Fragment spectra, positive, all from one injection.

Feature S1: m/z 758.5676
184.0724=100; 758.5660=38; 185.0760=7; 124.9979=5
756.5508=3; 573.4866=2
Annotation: Lipid: PC 34:2 (C42H80NO8P, [M+H]+). Sum composition; the individual chains are not resolved. RT 426 s.
Annotated peaks: m/z 184.0724 C5H15NO4P+ | m/z 758.5660 precursor

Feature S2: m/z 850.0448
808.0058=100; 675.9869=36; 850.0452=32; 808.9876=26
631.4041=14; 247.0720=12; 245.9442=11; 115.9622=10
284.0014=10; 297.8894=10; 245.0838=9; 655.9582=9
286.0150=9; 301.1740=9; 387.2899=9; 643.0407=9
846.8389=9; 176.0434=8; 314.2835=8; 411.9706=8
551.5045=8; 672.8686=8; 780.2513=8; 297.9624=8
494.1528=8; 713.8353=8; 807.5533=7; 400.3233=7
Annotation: Unknown. RT 399 s.

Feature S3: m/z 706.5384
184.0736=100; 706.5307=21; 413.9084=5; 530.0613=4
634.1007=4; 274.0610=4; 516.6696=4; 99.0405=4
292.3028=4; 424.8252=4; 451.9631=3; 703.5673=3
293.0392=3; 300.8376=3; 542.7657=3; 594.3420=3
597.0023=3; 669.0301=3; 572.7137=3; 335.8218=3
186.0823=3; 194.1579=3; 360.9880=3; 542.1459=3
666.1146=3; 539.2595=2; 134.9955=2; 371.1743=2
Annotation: Level 3: PC 30:0 | C38H76NO8P | [M+H]+. RT 408 s.
Annotated peaks: m/z 184.0736 C5H15NO4P+ | m/z 706.5307 precursor

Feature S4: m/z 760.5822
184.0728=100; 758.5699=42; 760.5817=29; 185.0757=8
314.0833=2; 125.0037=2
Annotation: phosphatidylcholine; PC 34:1; C42H82NO8P; [M+H]+. RT 425 s.
Annotated peaks: m/z 184.0728 C5H15NO4P+ | m/z 760.5817 precursor

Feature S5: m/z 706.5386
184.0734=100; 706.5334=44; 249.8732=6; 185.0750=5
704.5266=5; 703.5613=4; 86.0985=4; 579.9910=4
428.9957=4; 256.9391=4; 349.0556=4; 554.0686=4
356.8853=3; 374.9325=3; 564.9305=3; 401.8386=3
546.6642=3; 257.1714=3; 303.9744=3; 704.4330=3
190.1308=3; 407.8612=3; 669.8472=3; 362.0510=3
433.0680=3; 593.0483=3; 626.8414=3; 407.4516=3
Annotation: phosphatidylcholine; PC 30:0; C38H76NO8P; [M+H]+. RT 443 s.
Annotated peaks: m/z 184.0734 C5H15NO4P+ | m/z 706.5334 precursor

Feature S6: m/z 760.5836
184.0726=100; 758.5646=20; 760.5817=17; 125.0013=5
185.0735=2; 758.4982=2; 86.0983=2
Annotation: Level 3: PC 34:1 | C42H82NO8P | [M+H]+. RT 399 s.
Annotated peaks: m/z 184.0726 C5H15NO4P+ | m/z 760.5817 precursor

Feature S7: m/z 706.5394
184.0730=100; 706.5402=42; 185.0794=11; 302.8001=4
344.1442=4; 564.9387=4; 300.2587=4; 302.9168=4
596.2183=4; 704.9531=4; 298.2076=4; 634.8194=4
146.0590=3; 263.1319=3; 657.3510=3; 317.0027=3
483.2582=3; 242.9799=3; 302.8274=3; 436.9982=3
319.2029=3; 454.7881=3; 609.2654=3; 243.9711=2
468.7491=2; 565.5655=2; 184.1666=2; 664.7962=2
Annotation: PC 30:0, C38H76NO8P, [M+H]+; phosphatidylcholine by its class-specific fragments. RT 446 s.
Annotated peaks: m/z 184.0730 C5H15NO4P+ | m/z 185.0794 C9H13O4+ | m/z 706.5402 precursor

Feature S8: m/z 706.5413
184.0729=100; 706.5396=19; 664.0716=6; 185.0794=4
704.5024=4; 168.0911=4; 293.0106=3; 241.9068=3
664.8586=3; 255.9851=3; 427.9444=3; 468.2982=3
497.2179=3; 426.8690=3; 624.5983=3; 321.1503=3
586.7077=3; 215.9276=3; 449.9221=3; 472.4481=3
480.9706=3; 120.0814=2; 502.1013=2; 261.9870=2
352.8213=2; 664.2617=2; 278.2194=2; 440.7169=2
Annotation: Lipid: PC 30:0 (C38H76NO8P, [M+H]+). RT 402 s.
Annotated peaks: m/z 184.0729 C5H15NO4P+ | m/z 185.0794 C9H13O4+ | m/z 706.5396 precursor

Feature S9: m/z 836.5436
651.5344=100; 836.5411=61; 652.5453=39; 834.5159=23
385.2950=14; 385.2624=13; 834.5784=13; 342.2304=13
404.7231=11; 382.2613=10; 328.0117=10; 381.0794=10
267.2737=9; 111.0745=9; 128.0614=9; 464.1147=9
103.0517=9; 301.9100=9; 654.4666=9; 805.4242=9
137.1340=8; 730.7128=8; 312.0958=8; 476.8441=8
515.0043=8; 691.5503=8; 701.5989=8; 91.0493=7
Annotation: Lipid: PS 40:6 (C46H78NO10P, [M+H]+). RT 393 s.
Annotated peaks: m/z 385.2950 C22H41O5+ | m/z 691.5503 C42H75O7+ loss of C4H4NO3P | m/z 836.5411 precursor

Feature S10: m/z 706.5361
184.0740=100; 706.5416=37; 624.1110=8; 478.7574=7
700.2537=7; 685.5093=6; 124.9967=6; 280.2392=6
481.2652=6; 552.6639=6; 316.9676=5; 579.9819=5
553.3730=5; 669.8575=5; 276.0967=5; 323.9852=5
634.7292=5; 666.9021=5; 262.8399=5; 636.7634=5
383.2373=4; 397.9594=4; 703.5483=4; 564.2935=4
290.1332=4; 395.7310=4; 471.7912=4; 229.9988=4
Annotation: Lipid: PC 30:0 (C38H76NO8P, [M+H]+). RT 399 s.

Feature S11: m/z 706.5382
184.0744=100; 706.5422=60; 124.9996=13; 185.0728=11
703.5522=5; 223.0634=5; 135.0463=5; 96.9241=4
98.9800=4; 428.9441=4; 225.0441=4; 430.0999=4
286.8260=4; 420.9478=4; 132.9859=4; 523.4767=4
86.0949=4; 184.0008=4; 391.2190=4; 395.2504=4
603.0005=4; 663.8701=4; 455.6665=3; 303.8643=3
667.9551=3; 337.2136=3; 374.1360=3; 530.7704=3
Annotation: phosphatidylcholine; PC 30:0; C38H76NO8P; [M+H]+. RT 445 s.
Annotated peaks: m/z 124.9996 C2H6O4P+ | m/z 706.5422 precursor

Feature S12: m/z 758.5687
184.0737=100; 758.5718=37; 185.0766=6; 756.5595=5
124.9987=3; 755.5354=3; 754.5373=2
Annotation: Fragments are those of a phosphatidylcholine. Mass fits PC 34:2, C42H80NO8P, as [M+H]+. RT 427 s.
Annotated peaks: m/z 184.0737 C5H15NO4P+ | m/z 758.5718 precursor

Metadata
Instrument: maXis
Run details: run type: blank
Study: CalTech murine model autism study
Tags: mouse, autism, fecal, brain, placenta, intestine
